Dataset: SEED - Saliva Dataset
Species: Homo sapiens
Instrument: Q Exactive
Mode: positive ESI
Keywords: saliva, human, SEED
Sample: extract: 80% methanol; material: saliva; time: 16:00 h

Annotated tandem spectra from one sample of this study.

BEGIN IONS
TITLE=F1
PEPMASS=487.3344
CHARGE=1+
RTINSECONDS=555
57.070 8 C4H9+
193.165 2
263.084 27 C14H16O3P+
319.146 43 C18H24O3P+
375.210 100 C22H32O3P+
376.213 11
396.790 2
431.272 36 C26H40O3P+ loss of C4H8
432.278 2
487.336 9 C30H48O3P+ (precursor)
END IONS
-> Ion C30H48O3P+, likely [M+H]+ of C30H47O3P; structure open. Class: Benzene and substituted derivatives.
Possible structures for C30H47O3P [M+H]+ (probability): CCP(=O)(Oc1ccc(C(C)(C)C)cc1C(C)(C)C)Oc1ccc(C(C)(C)C)cc1C(C)(C)C (in silico) (8%); bis(2,4-ditert-butyl-6-methylphenyl) hydrogen phosphite, Cc1cc(C(C)(C)C)cc(C(C)(C)C)c1OP(O)Oc1c(C)cc(C(C)(C)C)cc1C(C)(C)C (6%); bis(2,4-ditert-butylphenyl) ethyl phosphite, CCOP(Oc1ccc(C(C)(C)C)cc1C(C)(C)C)Oc1ccc(C(C)(C)C)cc1C(C)(C)C (4%); bis(2,6-ditert-butyl-4-methylphenyl) hydrogen phosphite, Cc1cc(C(C)(C)C)c(OP(O)Oc2c(C(C)(C)C)cc(C)cc2C(C)(C)C)c(C(C)(C)C)c1 (4%); not listed (78%)

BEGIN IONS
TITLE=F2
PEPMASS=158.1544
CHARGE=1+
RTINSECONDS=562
57.071 12 C4H9+
90.977 2
95.917 2
102.092 40 C5H12NO+ loss of C4H8
117.959 3
153.043 2
158.154 100 C9H20NO+ (precursor)
END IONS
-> Ion C9H20NO+, likely [M+H]+ of C9H19NO; structure open.

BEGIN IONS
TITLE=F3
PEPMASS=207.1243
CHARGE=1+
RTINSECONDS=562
83.061 12 C4H7N2+
115.964 69
124.087 22 C6H10N3+ loss of C4H5NO
133.975 11
137.081 8
148.087 34 C8H10N3+ loss of C2H5NO
165.114 100 C8H13N4+ loss of C2H2O
166.098 26 C8H12N3O+ loss of C2H3N
190.097 15 C10H12N3O+ loss of NH3
207.124 14 C10H15N4O+ (precursor)
END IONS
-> Composition C10H15N4O+; not identified further.

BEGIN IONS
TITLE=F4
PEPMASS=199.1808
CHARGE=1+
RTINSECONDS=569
74.097 100 C4H12N+
78.099 5
100.076 34 C5H10NO+ loss of C6H13N
158.155 42 C9H20NO+ loss of C2H3N
161.796 5
199.181 11 C11H23N2O+ (precursor)
END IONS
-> Composition C11H23N2O+; not identified further. Class: Organic carbonic acids and derivatives.

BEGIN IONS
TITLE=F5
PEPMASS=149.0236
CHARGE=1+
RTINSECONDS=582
55.018 3
65.039 4 C5H5+ loss of C3O3
87.991 3
105.034 3 C7H5O+ loss of CO2
121.029 21 C7H5O2+ loss of CO
121.040 3
123.965 3
149.024 100 C8H5O3+ (precursor)
END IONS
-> Composition C8H5O3+; not identified further.

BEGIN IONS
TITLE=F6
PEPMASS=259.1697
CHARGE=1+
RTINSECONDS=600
57.071 26 C4H9+
80.054 4
82.050 4
90.932 4
108.071 5
120.868 5
188.084 19 C12H12O2+•
203.107 62 C13H15O2+ loss of C4H8
207.109 5
259.170 100 C17H23O2+ (precursor)
END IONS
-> Composition C17H23O2+; not identified further.

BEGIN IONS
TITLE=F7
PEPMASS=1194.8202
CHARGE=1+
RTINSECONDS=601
83.050 9 C5H7O+
107.049 17 C7H7O+ hydroxybenzyl
149.060 9 C9H9O2+
163.112 37 C11H15O+
205.123 10 C13H17O2+
219.175 100 C15H23O+ (piece *Cc1cc(C(C)(C)C)c(O)c(C(C)(C)C)c1)
259.170 16 C17H23O2+
260.173 8
563.229 13
619.290 6
END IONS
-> Best structure, with high confidence: Antioxidant 1010, CC(C)(C)c1cc(CCC(=O)OCC(COC(=O)CCc2cc(C(C)(C)C)c(O)c(C(C)(C)C)c2)(COC(=O)CCc2cc(C(C)(C)C)c(O)c(C(C)(C)C)c2)COC(=O)CCc2cc(C(C)(C)C)c(O)c(C(C)(C)C)c2)cc(C(C)(C)C)c1O (C73H108O12, [M+NH4]+).
Possible structures for C73H108O12 [M+NH4]+ (probability): Antioxidant 1010, CC(C)(C)c1cc(CCC(=O)OCC(COC(=O)CCc2cc(C(C)(C)C)c(O)c(C(C)(C)C)c2)(COC(=O)CCc2cc(C(C)(C)C)c(O)c(C(C)(C)C)c2)COC(=O)CCc2cc(C(C)(C)C)c(O)c(C(C)(C)C)c2)cc(C(C)(C)C)c1O (91%); not listed (9%)

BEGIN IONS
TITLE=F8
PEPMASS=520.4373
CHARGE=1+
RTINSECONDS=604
57.070 17 C4H9+
71.086 4
85.102 5 C6H13+
107.050 4
135.044 4 C8H7O2+
149.060 14 C9H9O2+
177.055 100 C10H9O3+
200.873 3
233.117 7 C14H17O3+
470.746 4
END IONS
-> Ion C32H58NO4+, likely [M+NH4]+ of C32H54O4; structure open.

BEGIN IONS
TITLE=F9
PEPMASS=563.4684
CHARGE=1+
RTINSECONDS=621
57.071 3
111.044 3
153.055 11 C8H9O3+
181.050 7 C9H9O4+
191.107 4
209.118 100 C12H17O3+
210.121 3
237.113 80 C13H17O4+
238.117 3
293.176 4 C17H25O4+
END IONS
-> Composition C35H63O5+; not identified further.

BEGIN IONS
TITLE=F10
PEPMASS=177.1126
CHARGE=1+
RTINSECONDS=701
89.060 100 C4H9O2+ loss of C4H8O2
108.056 6
134.072 21
135.056 9
136.051 22
149.071 7
149.083 7
159.067 6
159.118 8
177.114 22 C8H17O4+ (precursor)
END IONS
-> Composition C8H17O4+; not identified further.

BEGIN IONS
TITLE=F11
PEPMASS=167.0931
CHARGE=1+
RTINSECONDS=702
84.045 17 C4H6NO+ loss of C3H5N3
117.960 2
124.087 10 C6H10N3+ loss of HNCO
125.082 100 C5H9N4+ loss of C2H2O
126.056 6
126.066 39 C5H8N3O+ loss of C2H3N
148.087 3
149.072 8
150.066 6 C7H8N3O+ loss of NH3
167.094 9 C7H11N4O+ (precursor)
END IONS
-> Composition C7H11N4O+; not identified further. Class: Organonitrogen compounds.

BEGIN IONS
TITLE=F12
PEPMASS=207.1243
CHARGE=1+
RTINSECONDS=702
83.061 22 C4H7N2+
84.045 4 C4H6NO+
115.964 15
124.087 25 C6H10N3+ loss of C4H5NO
148.087 37 C8H10N3+ loss of C2H5NO
149.071 5 C8H9N2O+ loss of C2H6N2
165.078 11 C7H9N4O+ loss of C3H6
165.114 100 C8H13N4+ loss of C2H2O
166.098 31 C8H12N3O+ loss of C2H3N
207.126 20 C10H15N4O+ (precursor)
END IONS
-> Composition C10H15N4O+; not identified further.

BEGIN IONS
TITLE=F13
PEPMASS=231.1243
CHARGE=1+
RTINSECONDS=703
82.065 6 C5H8N+
107.061 9 C6H7N2+
125.072 4 C6H9N2O+
148.087 27 C8H10N3+ loss of C4H5NO
149.072 11 C8H9N2O+ loss of C4H6N2
150.066 6 C7H8N3O+ loss of C5H7N
189.115 13 C10H13N4+ loss of C2H2O
190.097 7 C10H12N3O+ loss of C2H3N
190.112 7
231.124 100 C12H15N4O+ (precursor)
END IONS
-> Ion C12H15N4O+, likely [M+H]+ of C12H14N4O; structure open.

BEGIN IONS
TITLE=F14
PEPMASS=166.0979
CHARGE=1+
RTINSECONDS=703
83.061 8 C4H7N2+ loss of C4H5NO
84.045 26 C4H6NO+ loss of C4H6N2
108.045 4 C6H6NO+ loss of C2H6N2
124.087 27 C6H10N3+ loss of C2H2O
125.071 10 C6H9N2O+ loss of C2H3N
125.083 8
126.055 5
148.087 9 C8H10N3+ loss of H2O
149.071 48 C8H9N2O+ loss of NH3
166.098 100 C8H12N3O+ (precursor)
END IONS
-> Composition C8H12N3O+; not identified further.

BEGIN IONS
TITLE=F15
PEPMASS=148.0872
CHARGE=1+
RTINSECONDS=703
53.039 1 C4H5+ loss of C4H5N3
66.034 2 C4H4N+ loss of C4H6N2
80.050 6 C5H6N+ loss of C3H4N2
107.061 6 C6H7N2+ loss of C2H3N
108.045 3
108.056 3 C5H6N3+ loss of C3H4
108.068 3 C6H8N2+•
120.055 2 C6H6N3+ loss of C2H4
121.076 10 C7H9N2+ loss of HCN
148.087 100 C8H10N3+ (precursor)
END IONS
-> Composition C8H10N3+; not identified further.

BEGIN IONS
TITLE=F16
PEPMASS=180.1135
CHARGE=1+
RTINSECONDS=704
116.972 29
121.076 26 C7H9N2+ loss of C2H5NO
138.066 19 C6H8N3O+ loss of C3H6
138.103 38 C7H12N3+ loss of C2H2O
139.087 32 C7H11N2O+ loss of C2H3N
162.066 16
162.103 15 C9H12N3+ loss of H2O
163.087 26 C9H11N2O+ loss of NH3
164.082 44 C8H10N3O+ loss of CH4
180.114 100 C9H14N3O+ (precursor)
END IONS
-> Best ion formula, uncertain: C9H14N3O+.

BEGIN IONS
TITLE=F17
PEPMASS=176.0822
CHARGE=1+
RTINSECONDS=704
89.060 5
93.045 8 C5H5N2+ loss of C4H5NO
133.076 6 C8H9N2+ loss of HNCO
134.072 18 C7H8N3+ loss of C2H2O
135.055 5 C7H7N2O+ loss of C2H3N
135.066 5
135.092 7
136.100 10
148.087 8 C8H10N3+ loss of CO
176.082 100 C9H10N3O+ (precursor)
END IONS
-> Composition C9H10N3O+; not identified further.

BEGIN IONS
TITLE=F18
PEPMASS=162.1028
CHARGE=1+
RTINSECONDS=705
110.072 7 C5H8N3+ loss of C4H4
119.061 5 C7H7N2+ loss of C2H5N
120.056 4 C6H6N3+ loss of C3H6
121.076 7 C7H9N2+ loss of C2H3N
122.071 21 C6H8N3+ loss of C3H4
122.084 14 C7H10N2+•
134.071 7 C7H8N3+ loss of C2H4
135.092 10 C8H11N2+ loss of HCN
140.082 8
162.103 100 C9H12N3+ (precursor)
END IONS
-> Composition C9H12N3+; not identified further.

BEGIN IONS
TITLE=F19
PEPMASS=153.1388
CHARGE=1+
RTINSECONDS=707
71.061 3 C3H7N2+ loss of C6H10
95.061 2 C5H7N2+ loss of C4H10
110.084 3
111.067 3
111.092 6 C6H11N2+ loss of C3H6
112.076 2
112.087 4
135.092 2
136.087 3
153.139 100 C9H17N2+ (precursor)
END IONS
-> Composition C9H17N2+; not identified further.

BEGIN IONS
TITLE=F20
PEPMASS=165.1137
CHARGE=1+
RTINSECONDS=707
83.061 72 C4H7N2+ loss of C4H6N2
107.061 15 C6H7N2+ loss of C2H6N2
123.092 7 C7H11N2+ loss of CH2N2
124.087 34 C6H10N3+ loss of C2H3N
125.072 5
125.082 31 C5H9N4+ loss of C3H4
147.092 6
148.087 74 C8H10N3+ loss of NH3
149.083 7 C7H9N4+ loss of CH4
165.114 100 C8H13N4+ (precursor)
END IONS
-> Composition C8H13N4+; not identified further.
